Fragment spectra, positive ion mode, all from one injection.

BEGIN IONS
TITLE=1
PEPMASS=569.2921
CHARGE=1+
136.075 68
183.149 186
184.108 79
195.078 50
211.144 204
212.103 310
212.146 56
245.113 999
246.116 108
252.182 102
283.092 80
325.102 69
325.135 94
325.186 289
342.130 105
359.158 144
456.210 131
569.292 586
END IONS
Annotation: Likely formula C25H40N6O9 ([M+H]+, ion C25H41N6O9+). Class: Peptidomimetics. Estimated probability 0.96. Retention 3.7 min.
Fragment ions: 136.075 C8H10NO+; 183.149 C10H19N2O+; 184.108 C8H14N3O2+; 211.144 C11H19N2O2+; 325.102 C14H17N2O7+; 342.130 C14H20N3O7+; 569.292 C25H41N6O9+ (precursor)

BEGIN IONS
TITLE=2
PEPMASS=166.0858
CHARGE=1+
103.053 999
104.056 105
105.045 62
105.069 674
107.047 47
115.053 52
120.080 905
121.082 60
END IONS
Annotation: Likely formula C9H11NO2 ([M+H]+, ion C9H12NO2+). Estimated probability 1.00. Retention 4.5 min.
Candidates for C9H11NO2 [M+H]+, with the chance of each: Phenylalanine, NC(Cc1ccccc1)C(=O)O: 0.10; something else: 0.90
Fragment ions: 103.053 C8H7+ loss of CH5NO2; 105.069 C8H9+ loss of CH3NO2; 107.047 C7H7O+ loss of C2H5NO; 120.080 C8H10N+ loss of CH2O2

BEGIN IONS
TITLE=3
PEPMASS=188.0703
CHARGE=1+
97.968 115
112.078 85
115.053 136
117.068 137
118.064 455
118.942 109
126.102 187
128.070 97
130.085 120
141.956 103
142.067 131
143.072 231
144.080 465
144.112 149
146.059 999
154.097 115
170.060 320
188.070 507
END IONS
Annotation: Ion formula C11H10NO2+; adduct and structure open. Estimated probability 1.00. Retention 4.7 min.
Fragment ions: 115.053 C9H7+ loss of C2H3NO2; 117.068 C9H9+ loss of C2HNO2; 118.064 C8H8N+ loss of C3H2O2; 144.080 C10H10N+ loss of CO2; 146.059 C9H8NO+ loss of C2H2O; 170.060 C11H8NO+ loss of H2O; 188.070 C11H10NO2+ (precursor)

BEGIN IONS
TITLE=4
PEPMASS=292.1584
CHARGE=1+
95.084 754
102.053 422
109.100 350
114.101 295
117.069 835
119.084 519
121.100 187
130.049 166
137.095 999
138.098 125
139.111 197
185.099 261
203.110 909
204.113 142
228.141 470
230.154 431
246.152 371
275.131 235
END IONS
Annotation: Likely formula C13H25NO4S ([M+H]+, ion C13H26NO4S+). Class: Carboxylic acids and derivatives. Estimated probability 0.96. Retention 5.4 min.
Candidates for C13H25NO4S [M+H]+, with the chance of each: NC(CCSCCCCCCCCC(=O)O)C(=O)O (in silico): 0.18; something else: 0.82
Fragment ions: 95.084 C7H11+ loss of C6H15NO4S; 102.053 C4H8NO2+ loss of C9H18O2S; 109.100 C8H13+ loss of C5H13NO4S; 117.069 C9H9+ loss of C4H17NO4S; 119.084 C9H11+ loss of C4H15NO4S; 121.100 C9H13+ loss of C4H13NO4S; 130.049 C5H8NO3+ loss of C8H18OS; 137.095 C9H13O+ loss of C4H13NO3S; 139.111 C9H15O+ loss of C4H11NO3S; 185.099 C10H17OS+ loss of C3H9NO3; 203.110 C10H19O2S+ loss of C3H7NO2; 228.141 C12H22NOS+ loss of CH2O2 + H2O; 230.154 C12H24NOS+ loss of CH2O3; 246.152 C12H24NO2S+ loss of CH2O2; 275.131 C13H23O4S+ loss of NH3

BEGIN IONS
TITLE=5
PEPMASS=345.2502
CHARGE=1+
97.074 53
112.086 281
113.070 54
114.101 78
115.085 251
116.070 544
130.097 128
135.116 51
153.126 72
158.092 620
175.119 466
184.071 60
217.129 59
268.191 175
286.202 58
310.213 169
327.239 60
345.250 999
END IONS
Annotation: Likely formula C16H32N4O4 ([M+H]+, ion C16H33N4O4+). Class: Carboxylic acids and derivatives. Estimated probability 0.99. Retention 6.0 min.
Candidates for C16H32N4O4 [M+H]+, with the chance of each: CCCCCCCC(O)CC(=O)NC(CCCNC(=N)N)C(=O)O (in silico): 0.21; something else: 0.79
Fragment ions: 97.074 C5H9N2+; 112.086 C5H10N3+; 113.070 C5H9N2O+; 114.101 C5H12N3+; 115.085 C5H11N2O+; 116.070 C5H10NO2+; 130.097 C5H12N3O+; 135.116 C10H15+; 153.126 C10H17O+ loss of C6H16N4O3; 158.092 C6H12N3O2+ loss of C10H21NO2; 175.119 C6H15N4O2+ loss of C10H18O2; 184.071 C7H10N3O3+ loss of C9H23NO; 217.129 C8H17N4O3+ loss of C8H16O; 268.191 C15H26NO3+ loss of CH7N3O; 286.202 C15H28NO4+ loss of CH5N3; 310.213 C16H28N3O3+ loss of H2O + NH3; 327.239 C16H31N4O3+ loss of H2O; 345.250 C16H33N4O4+ (precursor)

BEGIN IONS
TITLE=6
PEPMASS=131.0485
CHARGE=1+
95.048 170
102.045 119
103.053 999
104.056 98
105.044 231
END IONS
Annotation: Ion formula C9H7O+; adduct and structure open. Estimated probability 0.99. Retention 6.2 min.
Fragment ions: 103.053 C8H7+ loss of CO

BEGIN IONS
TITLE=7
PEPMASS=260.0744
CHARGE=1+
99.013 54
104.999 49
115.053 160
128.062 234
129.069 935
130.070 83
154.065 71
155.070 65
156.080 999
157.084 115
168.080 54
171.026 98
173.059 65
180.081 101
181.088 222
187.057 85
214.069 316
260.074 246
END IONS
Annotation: Likely formula C14H13NO2S ([M+H]+, ion C14H14NO2S+). Estimated probability 0.95. Retention 6.4 min.
Fragment ions: 104.999 C3H5O2S+ loss of C11H9N; 115.053 C9H7+ loss of C5H7NO2S; 129.069 C10H9+ loss of C4H5NO2S; 154.065 C11H8N+ loss of C3H6O2S; 156.080 C11H10N+ loss of C3H4O2S; 168.080 C12H10N+ loss of C2H4O2S; 171.026 C11H7S+ loss of C3H7NO2; 173.059 C11H9O2+ loss of C3H5NS; 180.081 C13H10N+ loss of CH4O2S; 187.057 C12H11S+ loss of C2H3NO2; 214.069 C13H12NS+ loss of CH2O2; 260.074 C14H14NO2S+ (precursor)

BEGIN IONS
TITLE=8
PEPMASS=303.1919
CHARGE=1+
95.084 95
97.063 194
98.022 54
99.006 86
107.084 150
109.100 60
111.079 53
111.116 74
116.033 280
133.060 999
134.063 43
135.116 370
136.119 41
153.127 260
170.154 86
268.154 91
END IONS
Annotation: Likely formula C14H26N2O5 ([M+H]+, ion C14H27N2O5+). Class: Carboxylic acids and derivatives. Estimated probability 0.99. Retention 6.5 min.
Fragment ions: 95.084 C7H11+; 97.063 C6H9O+; 98.022 C4H4NO2+; 99.006 C4H3O3+; 107.084 C8H11+ loss of C6H16N2O5; 109.100 C8H13+ loss of C6H14N2O5; 111.079 C7H11O+ loss of C7H16N2O4; 111.116 C8H15+ loss of C6H12N2O5; 116.033 C4H6NO3+ loss of C10H21NO2; 133.060 C4H9N2O3+ loss of C10H18O2; 135.116 C10H15+ loss of C4H12N2O5; 153.127 C10H17O+ loss of C4H10N2O4; 170.154 C10H20NO+ loss of C4H7NO4; 268.154 C14H22NO4+ loss of H2O + NH3

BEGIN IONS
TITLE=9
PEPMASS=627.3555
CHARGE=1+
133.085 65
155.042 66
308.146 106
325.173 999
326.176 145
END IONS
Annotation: Ion formula C28H52N4NaO10+; adduct and structure open. Class: Carboxylic acids and derivatives. Estimated probability 0.97. Retention 6.5 min.
Fragment ions: 133.085 C6H13O3+

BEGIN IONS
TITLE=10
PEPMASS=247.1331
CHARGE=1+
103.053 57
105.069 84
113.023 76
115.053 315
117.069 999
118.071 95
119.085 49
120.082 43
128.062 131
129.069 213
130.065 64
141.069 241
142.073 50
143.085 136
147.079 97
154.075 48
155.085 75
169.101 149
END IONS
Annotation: Ion formula C15H19O3+; adduct and structure open. Estimated probability 1.00. Retention 6.8 min.
Fragment ions: 103.053 C8H7+ loss of C7H12O3; 105.069 C8H9+ loss of C7H10O3; 113.023 C5H5O3+ loss of C10H14; 115.053 C9H7+ loss of C6H12O3; 117.069 C9H9+ loss of C6H10O3; 119.085 C9H11+ loss of C6H8O3; 129.069 C10H9+ loss of C5H10O3; 141.069 C11H9+ loss of C4H10O3; 143.085 C11H11+ loss of C4H8O3; 147.079 C10H11O+ loss of C5H8O2; 155.085 C12H11+ loss of C3H8O3; 169.101 C13H13+ loss of C2H6O3

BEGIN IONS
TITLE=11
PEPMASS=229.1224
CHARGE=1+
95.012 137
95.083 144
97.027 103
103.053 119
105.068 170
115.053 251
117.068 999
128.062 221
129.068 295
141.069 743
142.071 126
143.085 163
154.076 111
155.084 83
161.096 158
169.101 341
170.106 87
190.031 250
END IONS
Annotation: Ion formula C15H17O2+; adduct and structure open. Estimated probability 1.00. Retention 6.9 min.
Candidates for C15H16O2 [M+H]+, with the chance of each: O=C1C=CCC(CC=CCc2ccccc2)O1 (in silico): 0.09; 1-(furan-2-yl)-5-phenylpentan-1-one, O=C(CCCCc1ccccc1)c1ccco1: 0.03; something else: 0.88
Fragment ions: 95.012 C5H3O2+ loss of C10H14; 97.027 C5H5O2+ loss of C10H12; 103.053 C8H7+ loss of C7H10O2; 105.068 C8H9+ loss of C7H8O2; 115.053 C9H7+ loss of C6H10O2; 117.068 C9H9+ loss of C6H8O2; 129.068 C10H9+ loss of C5H8O2; 141.069 C11H9+ loss of C4H8O2; 143.085 C11H11+ loss of C4H6O2; 155.084 C12H11+ loss of C3H6O2; 161.096 C11H13O+ loss of C4H4O; 169.101 C13H13+ loss of C2H4O2

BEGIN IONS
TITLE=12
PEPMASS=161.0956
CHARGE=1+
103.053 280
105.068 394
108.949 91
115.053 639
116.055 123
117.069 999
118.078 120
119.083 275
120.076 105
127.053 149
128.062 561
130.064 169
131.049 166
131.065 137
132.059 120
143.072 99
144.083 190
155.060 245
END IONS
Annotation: Ion formula C11H13O+; adduct and structure open. Estimated probability 0.93. Retention 6.9 min.
Fragment ions: 103.053 C8H7+ loss of C3H6O; 105.068 C8H9+ loss of C3H4O; 115.053 C9H7+ loss of C2H6O; 117.069 C9H9+ loss of C2H4O; 119.083 C9H11+ loss of C2H2O; 127.053 C10H7+ loss of CH6O; 131.049 C9H7O+ loss of C2H6

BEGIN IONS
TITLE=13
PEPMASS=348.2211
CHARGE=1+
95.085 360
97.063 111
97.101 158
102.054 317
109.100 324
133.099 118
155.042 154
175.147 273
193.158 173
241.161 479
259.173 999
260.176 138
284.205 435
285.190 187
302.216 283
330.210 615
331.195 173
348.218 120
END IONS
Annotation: Likely formula C17H33NO4S ([M+H]+, ion C17H34NO4S+). Class: Carboxylic acids and derivatives. Estimated probability 0.92. Retention 7.3 min.
Candidates for C17H33NO4S [M+H]+, with the chance of each: NC(CCSCCCCCCCCCCCCC(=O)O)C(=O)O (in silico): 0.20; something else: 0.80
Fragment ions: 95.085 C7H11+; 97.063 C6H9O+; 97.101 C7H13+; 102.054 C4H8NO2+; 109.100 C8H13+; 133.099 C10H13+; 175.147 C13H19+ loss of C4H15NO4S; 193.158 C13H21O+ loss of C4H13NO3S; 241.161 C14H25OS+ loss of C3H9NO3; 259.173 C14H27O2S+ loss of C3H7NO2; 284.205 C16H30NOS+ loss of CH2O2 + H2O; 285.190 C16H29O2S+ loss of CH5NO2; 302.216 C16H32NO2S+ loss of CH2O2; 330.210 C17H32NO3S+ loss of H2O; 331.195 C17H31O4S+ loss of NH3; 348.218 C17H34NO4S+ (precursor)

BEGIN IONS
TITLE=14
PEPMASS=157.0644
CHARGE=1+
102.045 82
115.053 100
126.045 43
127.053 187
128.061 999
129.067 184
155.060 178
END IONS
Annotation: Ion formula C11H9O+; adduct and structure open. Estimated probability 1.00. Retention 7.4 min.
Fragment ions: 115.053 C9H7+ loss of C2H2O; 127.053 C10H7+ loss of CH2O

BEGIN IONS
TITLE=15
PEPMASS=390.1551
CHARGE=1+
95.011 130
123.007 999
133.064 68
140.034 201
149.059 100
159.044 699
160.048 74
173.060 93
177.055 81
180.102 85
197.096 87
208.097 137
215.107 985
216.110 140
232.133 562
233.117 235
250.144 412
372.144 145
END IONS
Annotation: Likely formula C20H23NO7 ([M+H]+, ion C20H24NO7+). Estimated probability 0.98. Retention 7.5 min.
Candidates for C20H23NO7 [M+H]+, with the chance of each: AI-77-F, CC(C)CC(NC(=O)C(O)C1C=CC(=O)O1)C1Cc2cccc(O)c2C(=O)O1: 0.24; CC(C)CC(NC(=O)C=C1C=CC(=O)O1)C(O)Cc1cccc(O)c1C(=O)O (in silico): 0.03; something else: 0.73
Fragment ions: 95.011 C5H3O2+; 133.064 C9H9O+; 140.034 C6H6NO3+; 149.059 C9H9O2+; 159.044 C10H7O2+; 173.060 C11H9O2+; 177.055 C10H9O3+; 180.102 C10H14NO2+; 197.096 C14H13O+ loss of C6H11NO6; 208.097 C11H14NO3+ loss of C9H10O4; 215.107 C14H15O2+ loss of C6H9NO5; 232.133 C14H18NO2+ loss of C6H6O5; 233.117 C14H17O3+ loss of C6H7NO4; 250.144 C14H20NO3+ loss of C6H4O4; 372.144 C20H22NO6+ loss of H2O

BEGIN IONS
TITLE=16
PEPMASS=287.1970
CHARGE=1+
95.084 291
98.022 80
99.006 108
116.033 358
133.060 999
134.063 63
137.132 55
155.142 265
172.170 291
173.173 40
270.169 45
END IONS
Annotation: Tentative: Asn-C10:0 (C14H26N2O4, [M+H]+), O=C(N)CC(NC(=O)CCCCCCCCC)C(=O)O, or a close isomer. Retention 7.6 min.
Fragment ions: 95.084 C7H11+ loss of C7H16N2O4; 98.022 C4H4NO2+ loss of C10H23NO2; 99.006 C4H3O3+ loss of C10H24N2O; 116.033 C4H6NO3+ loss of C10H21NO; 133.060 C4H9N2O3+ loss of C10H18O; 137.132 C10H17+ loss of C4H10N2O4; 155.142 C10H19O+ loss of C4H8N2O3; 172.170 C10H22NO+ loss of C4H5NO3; 270.169 C14H24NO4+ loss of NH3

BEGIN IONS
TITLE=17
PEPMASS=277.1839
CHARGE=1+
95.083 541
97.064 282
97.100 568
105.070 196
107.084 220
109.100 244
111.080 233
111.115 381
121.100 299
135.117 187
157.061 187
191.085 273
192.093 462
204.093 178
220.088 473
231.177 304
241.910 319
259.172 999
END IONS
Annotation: Likely formula C14H28O3S ([M+H]+, ion C14H29O3S+). Estimated probability 0.94. Retention 7.7 min.
Fragment ions: 97.064 C6H9O+ loss of C8H20O2S; 97.100 C7H13+ loss of C7H16O3S; 105.070 C8H9+ loss of C6H20O3S; 107.084 C8H11+ loss of C6H18O3S; 109.100 C8H13+ loss of C6H16O3S; 111.080 C7H11O+ loss of C7H18O2S; 111.115 C8H15+ loss of C6H14O3S; 121.100 C9H13+ loss of C5H16O3S; 135.117 C10H15+ loss of C4H14O3S; 231.177 C13H27OS+ loss of CH2O2; 259.172 C14H27O2S+ loss of H2O

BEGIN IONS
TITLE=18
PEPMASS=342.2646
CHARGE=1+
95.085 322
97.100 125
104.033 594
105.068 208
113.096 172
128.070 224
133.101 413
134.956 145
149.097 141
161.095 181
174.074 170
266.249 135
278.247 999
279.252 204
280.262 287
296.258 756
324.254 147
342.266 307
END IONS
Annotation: Ion formula C19H36NO4+; adduct and structure open. Estimated probability 0.99. Retention 7.8 min.
Fragment ions: 95.085 C7H11+; 97.100 C7H13+; 104.033 C3H6NO3+; 105.068 C8H9+; 113.096 C7H13O+; 128.070 C6H10NO2+; 133.101 C10H13+; 161.095 C11H13O+ loss of C8H23NO3; 174.074 C7H12NO4+ loss of C12H24; 266.249 C17H32NO+ loss of C2H4O3; 278.247 C18H32NO+ loss of CH2O2 + H2O; 280.262 C18H34NO+ loss of CH2O3; 296.258 C18H34NO2+ loss of CH2O2; 324.254 C19H34NO3+ loss of H2O

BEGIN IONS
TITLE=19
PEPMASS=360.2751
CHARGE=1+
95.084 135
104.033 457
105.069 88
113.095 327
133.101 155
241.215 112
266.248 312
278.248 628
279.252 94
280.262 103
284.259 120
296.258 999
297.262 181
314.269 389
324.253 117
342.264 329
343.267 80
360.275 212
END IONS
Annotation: Likely formula C19H37NO5 ([M+H]+, ion C19H38NO5+). Estimated probability 0.99. Retention 7.9 min.
Candidates for C19H37NO5 [M+H]+, with the chance of each: 2-amino-3-hydroxy-2-(hydroxymethyl)-12-oxooctadecanoic acid, CCCCCCC(=O)CCCCCCCCC(O)C(N)(CO)C(=O)O: 0.43; CCCCCCCCCCCC=CCC(O)C(O)C(N)(CO)C(=O)O (in silico): 0.03; something else: 0.54
Fragment ions: 95.084 C7H11+; 104.033 C3H6NO3+; 105.069 C8H9+; 113.095 C7H13O+; 133.101 C10H13+; 241.215 C15H29O2+ loss of C4H9NO3; 266.248 C17H32NO+ loss of C2H6O4; 278.248 C18H32NO+ loss of CH6O4; 280.262 C18H34NO+ loss of CH4O4; 284.259 C17H34NO2+ loss of C2H4O3; 296.258 C18H34NO2+ loss of CH2O2 + H2O; 314.269 C18H36NO3+ loss of CH2O2; 324.253 C19H34NO3+ loss of 2 H2O; 342.264 C19H36NO4+ loss of H2O; 360.275 C19H38NO5+ (precursor)

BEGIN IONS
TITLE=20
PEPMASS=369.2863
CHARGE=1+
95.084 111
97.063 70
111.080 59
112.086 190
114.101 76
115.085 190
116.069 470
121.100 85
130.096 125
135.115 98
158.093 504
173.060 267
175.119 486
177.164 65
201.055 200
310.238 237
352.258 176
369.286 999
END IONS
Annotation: Likely formula C19H36N4O3 ([M+H]+, ion C19H37N4O3+). Class: Carboxylic acids and derivatives. Estimated probability 0.97. Retention 8.0 min.
Fragment ions: 95.084 C7H11+; 111.080 C7H11O+; 112.086 C5H10N3+; 114.101 C5H12N3+; 115.085 C5H11N2O+; 116.069 C5H10NO2+; 121.100 C9H13+; 130.096 C5H12N3O+; 135.115 C10H15+; 158.093 C6H12N3O2+; 173.060 C11H9O2+ loss of C8H28N4O; 175.119 C6H15N4O2+ loss of C13H22O; 177.164 C13H21+ loss of C6H16N4O3; 201.055 C12H9O3+ loss of C7H28N4; 310.238 C18H32NO3+ loss of CH5N3; 352.258 C19H34N3O3+ loss of NH3; 369.286 C19H37N4O3+ (precursor)

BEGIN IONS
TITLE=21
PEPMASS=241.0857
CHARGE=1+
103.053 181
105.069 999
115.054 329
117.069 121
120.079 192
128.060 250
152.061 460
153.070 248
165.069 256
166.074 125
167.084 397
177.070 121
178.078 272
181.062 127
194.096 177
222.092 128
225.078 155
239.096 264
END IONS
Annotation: Ion formula C15H13O3+; adduct and structure open. Estimated probability 1.00. Retention 8.1 min.
Fragment ions: 103.053 C8H7+ loss of C7H6O3; 105.069 C8H9+ loss of C7H4O3; 115.054 C9H7+ loss of C6H6O3; 117.069 C9H9+ loss of C6H4O3; 153.070 C12H9+ loss of C3H4O3; 165.069 C13H9+ loss of C2H4O3; 167.084 C13H11+ loss of C2H2O3; 177.070 C14H9+ loss of CH2O2 + H2O; 181.062 C13H9O+ loss of C2H4O2

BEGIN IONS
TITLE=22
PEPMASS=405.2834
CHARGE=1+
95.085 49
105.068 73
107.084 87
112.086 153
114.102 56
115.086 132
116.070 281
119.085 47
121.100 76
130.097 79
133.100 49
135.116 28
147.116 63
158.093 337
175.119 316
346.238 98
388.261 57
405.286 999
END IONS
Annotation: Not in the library, but it fragments like FA 18:3 amide of arginine offset by -30.0470 = -C2H6. 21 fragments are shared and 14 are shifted. That gives C22H36N4O3 ([M+H]+). The link is tentative. Retention 8.1 min.
Fragment ions: 95.085 C7H11+; 105.068 C8H9+; 107.084 C8H11+; 112.086 C5H10N3+; 114.102 C5H12N3+; 115.086 C5H11N2O+; 116.070 C5H10NO2+; 119.085 C9H11+; 121.100 C9H13+; 130.097 C5H12N3O+; 133.100 C10H13+; 135.116 C10H15+; 147.116 C11H15+; 158.093 C6H12N3O2+; 346.238 C21H32NO3+ loss of CH5N3; 388.261 C22H34N3O3+ loss of NH3; 405.286 C22H37N4O3+ (precursor)

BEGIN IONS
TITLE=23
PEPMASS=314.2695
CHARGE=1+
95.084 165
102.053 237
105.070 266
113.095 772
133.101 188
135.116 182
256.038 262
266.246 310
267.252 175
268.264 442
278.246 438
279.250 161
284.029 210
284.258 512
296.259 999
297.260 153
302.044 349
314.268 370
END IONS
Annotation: Ion formula probably C18H36NO3+. Estimated probability 0.83. Retention 8.1 min.
Fragment ions: 95.084 C7H11+; 102.053 C4H8NO2+; 105.070 C8H9+; 113.095 C7H13O+; 133.101 C10H13+ loss of C8H23NO3; 135.116 C10H15+ loss of C8H21NO3; 266.246 C17H32NO+ loss of CH4O2; 268.264 C17H34NO+ loss of CH2O2; 278.246 C18H32NO+ loss of 2 H2O; 284.258 C17H34NO2+ loss of CH2O; 296.259 C18H34NO2+ loss of H2O; 314.268 C18H36NO3+ (precursor)

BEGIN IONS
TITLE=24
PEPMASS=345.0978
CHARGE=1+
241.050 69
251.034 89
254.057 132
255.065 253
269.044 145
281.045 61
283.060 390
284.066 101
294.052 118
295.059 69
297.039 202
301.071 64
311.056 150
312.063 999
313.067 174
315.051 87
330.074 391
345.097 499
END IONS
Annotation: Likely formula C18H16O7 ([M+H]+, ion C18H17O7+). Class: Anthracenes. Estimated probability 0.99. Retention 8.1 min.
Fragment ions: 241.050 C14H9O4+ loss of C4H8O3; 255.065 C15H11O4+ loss of C3H6O3; 269.044 C15H9O5+ loss of C3H8O2; 281.045 C16H9O5+ loss of C2H8O2; 283.060 C16H11O5+ loss of C2H6O2; 295.059 C17H11O5+ loss of CH6O2; 297.039 C16H9O6+ loss of C2H8O; 301.071 C16H13O6+ loss of C2H4O; 311.056 C17H11O6+ loss of CH6O; 315.051 C16H11O7+ loss of C2H6; 345.097 C18H17O7+ (precursor)

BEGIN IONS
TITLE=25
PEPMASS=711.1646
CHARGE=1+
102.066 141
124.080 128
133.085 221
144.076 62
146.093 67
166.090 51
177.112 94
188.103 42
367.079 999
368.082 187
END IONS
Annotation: Ion formula C36H32NaO14+; adduct and structure open. Estimated probability 0.98. Retention 8.1 min.
Fragment ions: 133.085 C6H13O3+; 177.112 C8H17O4+

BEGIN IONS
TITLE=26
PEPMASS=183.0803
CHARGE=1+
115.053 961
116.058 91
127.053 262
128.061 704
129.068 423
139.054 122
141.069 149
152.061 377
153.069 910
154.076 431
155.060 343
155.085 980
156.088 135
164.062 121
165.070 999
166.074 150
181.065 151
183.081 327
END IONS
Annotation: Ion formula C13H11O+; adduct and structure open. Estimated probability 0.99. Retention 8.4 min.
Fragment ions: 115.053 C9H7+ loss of C4H4O; 127.053 C10H7+ loss of C3H4O; 129.068 C10H9+ loss of C3H2O; 139.054 C11H7+ loss of C2H4O; 141.069 C11H9+ loss of C2H2O; 153.069 C12H9+ loss of CH2O; 155.085 C12H11+ loss of CO; 165.070 C13H9+ loss of H2O; 183.081 C13H11O+ (precursor)

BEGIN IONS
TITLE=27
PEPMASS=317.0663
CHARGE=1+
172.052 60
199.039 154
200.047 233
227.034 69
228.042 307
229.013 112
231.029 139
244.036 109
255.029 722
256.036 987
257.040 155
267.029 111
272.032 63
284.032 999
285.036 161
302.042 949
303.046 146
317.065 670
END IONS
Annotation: Ion formula C16H13O7+; adduct and structure open. Estimated probability 1.00. Retention 8.4 min.
Fragment ions: 199.039 C12H7O3+ loss of C4H6O4; 227.034 C13H7O4+ loss of C3H6O3; 231.029 C12H7O5+ loss of C4H6O2; 317.065 C16H13O7+ (precursor)

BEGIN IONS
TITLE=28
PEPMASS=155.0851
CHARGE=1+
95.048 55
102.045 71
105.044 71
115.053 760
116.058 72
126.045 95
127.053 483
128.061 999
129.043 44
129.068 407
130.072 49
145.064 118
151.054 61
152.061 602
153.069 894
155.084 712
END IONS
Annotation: Ion formula C12H11+; adduct and structure open. Estimated probability 1.00. Retention 8.4 min.
Fragment ions: 115.053 C9H7+ loss of C3H4; 127.053 C10H7+ loss of C2H4; 129.068 C10H9+ loss of C2H2; 155.084 C12H11+ (precursor)

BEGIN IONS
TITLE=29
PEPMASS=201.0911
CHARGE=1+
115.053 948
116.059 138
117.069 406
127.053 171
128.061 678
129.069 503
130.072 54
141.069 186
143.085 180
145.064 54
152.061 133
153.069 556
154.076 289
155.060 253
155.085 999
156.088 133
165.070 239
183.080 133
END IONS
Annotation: Ion formula C13H13O2+; adduct and structure open. Estimated probability 0.93. Retention 8.4 min.
Fragment ions: 115.053 C9H7+ loss of C4H6O2; 117.069 C9H9+ loss of C4H4O2; 127.053 C10H7+ loss of C3H6O2; 129.069 C10H9+ loss of C3H4O2; 141.069 C11H9+ loss of C2H4O2; 143.085 C11H11+ loss of C2H2O2; 145.064 C10H9O+ loss of C3H4O; 153.069 C12H9+ loss of CH4O2; 155.085 C12H11+ loss of CH2O2; 165.070 C13H9+ loss of 2 H2O; 183.080 C13H11O+ loss of H2O

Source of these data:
Organism or sample type: Photorhabdus or Xenorhabdus
Acquired on: impact
Preparation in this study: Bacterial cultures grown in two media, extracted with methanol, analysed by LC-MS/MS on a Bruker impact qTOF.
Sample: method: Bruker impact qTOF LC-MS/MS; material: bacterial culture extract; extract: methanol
Title: PhotoXeno Thai screen
Tags: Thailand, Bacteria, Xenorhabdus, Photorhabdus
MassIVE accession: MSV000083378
